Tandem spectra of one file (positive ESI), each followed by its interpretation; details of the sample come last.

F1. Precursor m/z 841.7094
1) 184.0733	17 C5H15NO4P+
2) 647.5667	1
3) 647.6008	1
4) 657.6245	1
5) 658.6258	2 C40H85NO3P+
6) 658.6572	1
7) 737.4446	1
8) 776.5461	1
9) 781.6218	1
10) 782.6263	5
11) 783.5587	1
12) 823.7086	1 C49H96N2O5P+
13) 835.6789	10
14) 841.7061	100
Annotation: Fragments are those of a sphingomyelin. Mass fits SM 44:2;O2, C49H97N2O6P, as [M+H]+. Retention time: 503 s.

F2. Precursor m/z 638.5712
1) 339.2898	100 C21H39O3+
2) 603.5334	82 C39H71O4+
3) 621.5436	9 C39H73O5+
4) 638.5703	31 precursor
Annotation: Level 3: DG 18:1_18:1 | C39H72O5 | [M+NH4]+. Retention time: 482 s.

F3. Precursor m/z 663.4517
1) 327.0783	3
2) 383.1398	7 C22H24O4P+
3) 439.2028	20 C26H32O4P+
4) 495.2655	57 C30H40O4P+
5) 551.3279	59 C34H48O4P+
6) 607.3903	68 C38H56O4P+
7) 663.4531	100 precursor
Annotation: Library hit: Tris(2,4-di-tert-butylphenyl)phosphate; C42H63O4P; [M+H]+; CC(C)(C)c1ccc(OP(=O)(Oc2ccc(C(C)(C)C)cc2C(C)(C)C)Oc2ccc(C(C)(C)C)cc2C(C)(C)C)c(C(C)(C)C)c1. Compound class: Organic acids and derivatives > Organic phosphoric acids and derivatives. Retention time: 455 s.

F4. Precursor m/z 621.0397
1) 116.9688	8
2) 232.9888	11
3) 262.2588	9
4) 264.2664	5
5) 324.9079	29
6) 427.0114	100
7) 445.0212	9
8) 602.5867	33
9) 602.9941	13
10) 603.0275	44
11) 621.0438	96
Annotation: Unassigned. Retention time: 487 s.

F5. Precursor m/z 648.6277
1) 252.2720	5
2) 264.2675	21
3) 266.2990	2
4) 282.2780	3
5) 284.2952	6 C18H38NO+
6) 612.6206	2
7) 618.6409	5
8) 630.6121	50
9) 630.6636	2
10) 648.6263	100 precursor
Annotation: Fragments are those of a ceramide. Mass fits Cer 18:1;O2/24:1, C42H81NO3, as [M+H]+. Retention time: 494 s.

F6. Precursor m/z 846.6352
1) 184.0735	30 C5H15NO4P+
2) 788.6109	56 C48H85O6P+•
3) 846.6339	100 precursor
Annotation: Level 3: PC O-42:7 | C50H88NO7P | [M+H]+. Retention time: 431 s.

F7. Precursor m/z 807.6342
1) 184.0737	6
2) 185.0780	1
3) 624.5670	14
4) 748.5624	20 C42H80NNaO6P+
5) 788.6133	2
6) 805.0506	1
7) 807.6324	100 precursor
Annotation: Lipid SM 40:2;O2 (C45H89N2O6P, [M+Na]+); chains and positions are not fixed. Retention time: 433 s.

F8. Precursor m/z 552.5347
1) 252.2693	12 C17H34N+
2) 264.2697	100 C18H34N+
3) 282.2799	18 C18H36NO+
4) 504.5115	5
5) 516.5137	16 C35H66NO+
6) 534.5236	83 C35H68NO2+
7) 552.5341	17 precursor
Annotation: Head-group and chain ions give ceramide: Cer 18:1;O2/17:0, C35H69NO3, [M+H]+. Retention time: 426 s.

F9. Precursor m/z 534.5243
1) 252.2690	10 C17H34N+
2) 264.2697	100 C18H34N+
3) 282.2796	15 C18H36NO+
4) 504.5127	3
5) 516.5128	12 C35H66NO+
6) 534.5244	78 precursor
Annotation: Ion formula C35H68NO2+; adduct and structure open. Likely class: Sphingolipids. Retention time: 426 s.

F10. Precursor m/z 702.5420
1) 135.1200	2
2) 311.2583	4 C19H35O3+
3) 313.2736	8 C19H37O3+
4) 339.2903	54 C21H39O3+
5) 364.2636	16
6) 390.2831	5
7) 390.3044	2
8) 462.3054	3
9) 561.5262	14 C37H69O3+
10) 684.5281	7
11) 702.5402	100 precursor
Annotation: C39H77NO7P+; most likely C39H76NO7P as [M+H]+. No structure assigned. Likely class: Glycerophospholipids. Retention time: 430 s.

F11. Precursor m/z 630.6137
1) 252.2679	1 C17H34N+
2) 264.2703	27 C18H34N+
3) 282.2795	3 C18H36NO+
4) 390.3751	8 C26H48NO+
5) 612.6087	27 C42H78NO+
6) 612.6301	2
7) 630.6136	100 precursor
Annotation: Level 3: Cer 18:1;O2/24:1 | C42H81NO3 | [M+H-H2O]+. Retention time: 459 s.

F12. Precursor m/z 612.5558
1) 265.2525	3
2) 313.2745	96 C19H37O3+
3) 339.2898	92 C21H39O3+
4) 577.5181	100 C37H69O4+
5) 595.5287	12 C37H71O5+
6) 612.5557	17 precursor
Annotation: Head-group and chain ions give diacylglycerol: DG 16:0_18:1, C37H70O5, [M+NH4]+. Retention time: 477 s.

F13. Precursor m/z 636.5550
1) 263.2374	4 C18H31O+
2) 337.2749	55 C21H37O3+
3) 339.2898	60 C21H39O3+
4) 601.5165	100
5) 619.5297	23 C39H71O5+
6) 636.5555	47 precursor
Annotation: Fragments are those of a diacylglycerol. Mass fits DG 18:1_18:2, C39H70O5, as [M+NH4]+. Chain lengths come from the fragments; sn-positions and double-bond positions are open. Retention time: 459 s.

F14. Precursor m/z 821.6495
1) 638.5829	13
2) 762.5744	24 C43H82NNaO6P+
3) 763.5975	1 C44H85NaO6P+
4) 821.6476	100 precursor
Annotation: C46H91N2NaO6P+; most likely C46H91N2O6P as [M+Na]+. No structure assigned. Likely class: Sphingolipids. Retention time: 447 s.

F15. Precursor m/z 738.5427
1) 184.0737	7 C5H15NO4P+
2) 203.1784	2
3) 269.2284	2 C20H29+
4) 280.3026	2
5) 293.2828	1
6) 361.2734	42 C23H37O3+
7) 378.2777	23
8) 484.2837	5 C25H43NO6P+
9) 597.5185	11
10) 597.5446	2
11) 720.5610	2
12) 738.5408	100 precursor
Annotation: Ion formula C42H77NO7P+; adduct and structure open. Likely class: Glycerophospholipids. Retention time: 414 s.

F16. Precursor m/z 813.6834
1) 125.0008	3 C2H6O4P+
2) 184.0743	52 C5H15NO4P+
3) 795.6737	7 C47H92N2O5P+
4) 811.1014	6
5) 813.6832	100 precursor
Annotation: SM 42:2;O2, C47H93N2O6P, [M+H]+; sphingomyelin by its class-specific fragments. Retention time: 462 s.

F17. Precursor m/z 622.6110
1) 236.2375	15 C16H30N+
2) 264.2682	26 C18H34N+
3) 282.2780	4
4) 586.5898	6
5) 604.6017	100 C40H78NO2+
6) 622.6135	13 precursor
Annotation: C40H80NO3+; most likely C40H79NO3 as [M+H]+. No structure assigned. Likely class: Sphingolipids. Retention time: 509 s.

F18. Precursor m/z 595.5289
1) 239.2355	3
2) 265.2537	3
3) 313.2734	55 C19H37O3+
4) 339.2895	44 C21H39O3+
5) 577.5190	100 C37H69O4+
6) 595.5280	46 precursor
Annotation: Tentative composition C37H71O5+. Retention time: 477 s.

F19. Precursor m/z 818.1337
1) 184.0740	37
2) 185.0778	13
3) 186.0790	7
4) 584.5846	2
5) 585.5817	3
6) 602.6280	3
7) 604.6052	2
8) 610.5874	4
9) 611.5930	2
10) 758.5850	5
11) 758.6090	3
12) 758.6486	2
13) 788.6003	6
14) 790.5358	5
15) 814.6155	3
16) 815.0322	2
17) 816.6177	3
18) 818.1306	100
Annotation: Unassigned. Retention time: 440 s.

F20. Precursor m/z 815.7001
1) 125.0004	3 C2H6O4P+
2) 184.0739	49 C5H15NO4P+
3) 797.6891	7 C47H94N2O5P+
4) 813.1127	6
5) 815.6992	100 precursor
Annotation: Lipid: SM 42:1;O2 (C47H95N2O6P, [M+H]+). Retention time: 492 s.

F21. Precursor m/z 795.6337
1) 612.5677	14
2) 736.5595	25 C41H80NNaO6P+
3) 793.1166	1
4) 795.6328	100 precursor
Annotation: C44H89N2NaO6P+; most likely C44H89N2O6P as [M+Na]+. No structure assigned. Likely class: Sphingolipids. Retention time: 449 s.

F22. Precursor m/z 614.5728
1) 313.2750	23 C19H37O3+
2) 327.2869	6
3) 341.3061	10 C21H41O3+
4) 510.0215	3
5) 579.5341	100 C37H71O4+
Annotation: [M+NH4]+ of DG 16:0_18:0, C37H72O5 (rule-based lipid annotation). Retention time: 504 s.

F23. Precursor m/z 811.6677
1) 86.0991	3
2) 125.0008	7 C2H6O4P+
3) 184.0741	84 C5H15NO4P+
4) 184.8558	4
5) 793.6561	12 C47H90N2O5P+
6) 809.0938	8
7) 811.6660	100 precursor
Annotation: Lipid: SM 42:3;O2 (C47H91N2O6P, [M+H]+). Retention time: 435 s.

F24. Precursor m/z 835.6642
1) 652.5993	14
2) 776.5907	25 C44H84NNaO6P+
3) 833.0126	1
4) 835.6641	100 precursor
Annotation: Lipid SM 42:2;O2 (C47H93N2O6P, [M+Na]+); chains and positions are not fixed. Retention time: 460 s.

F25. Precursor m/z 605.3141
1) 159.0813	1 C11H11O+
2) 213.1648	2 C16H21+
3) 215.1437	4 C15H19O+
4) 223.0528	9 C11H12O3P+
5) 241.0623	3
6) 243.1752	2 C17H23O+
7) 271.2064	10 C19H27O+
8) 279.1154	27 C15H20O3P+
9) 297.1261	5
10) 335.1780	20 C19H28O3P+
11) 343.0869	3
12) 361.0977	2
13) 399.1488	1
14) 437.1286	1
15) 493.1901	3
16) 549.2518	5
17) 603.4053	2
18) 605.3152	100 precursor
Annotation: Formula C33H50O6P2, ion [M+H]+. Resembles Bis (2,4-di-tert-butylphenyl) pentaerythritol diphosphite (CC(C)(C)c1ccc(OP2OCC3(CO2)COP(Oc2ccc(C(C)(C)C)cc2C(C)(C)C)OC3)c(C(C)(C)C)c1) but not peak for peak; possibly an isomer. Retention time: 434 s.

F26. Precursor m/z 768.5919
1) 184.0730	15 C5H15NO4P+
2) 313.2718	3
3) 617.5134	27
4) 627.5343	11 C41H71O4+
5) 627.5554	5
6) 709.5091	3
7) 768.5844	100 precursor
Annotation: Level 3: PC O-36:4 | C44H82NO7P | [M+H]+. Retention time: 478 s.

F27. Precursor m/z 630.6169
1) 252.2680	4 C17H34N+
2) 264.2682	46 C18H34N+
3) 282.2785	8 C18H36NO+
4) 600.6030	3
5) 612.6054	10
6) 630.6171	100
Annotation: Ion formula C42H80NO2+; adduct and structure open. Likely class: Sphingolipids. Retention time: 507 s.

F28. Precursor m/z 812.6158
1) 125.0008	2 C2H6O4P+
2) 184.0741	31 C5H15NO4P+
3) 524.3696	1 C26H55NO7P+
4) 810.0407	5
5) 812.6154	100 precursor
Annotation: PC 38:3, C46H86NO8P, [M+H]+; phosphatidylcholine by its class-specific fragments. Retention time: 422 s.

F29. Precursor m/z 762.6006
1) 125.0010	3 C2H6O4P+
2) 184.0744	48 C5H15NO4P+
3) 510.3546	2
4) 760.1829	6
5) 762.6003	100 precursor
Annotation: phosphatidylcholine; PC 34:0; C42H84NO8P; [M+H]+. Retention time: 427 s.

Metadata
Sample origin: Homo sapiens
Method: QTOF positive mode
Material: plasma
Title: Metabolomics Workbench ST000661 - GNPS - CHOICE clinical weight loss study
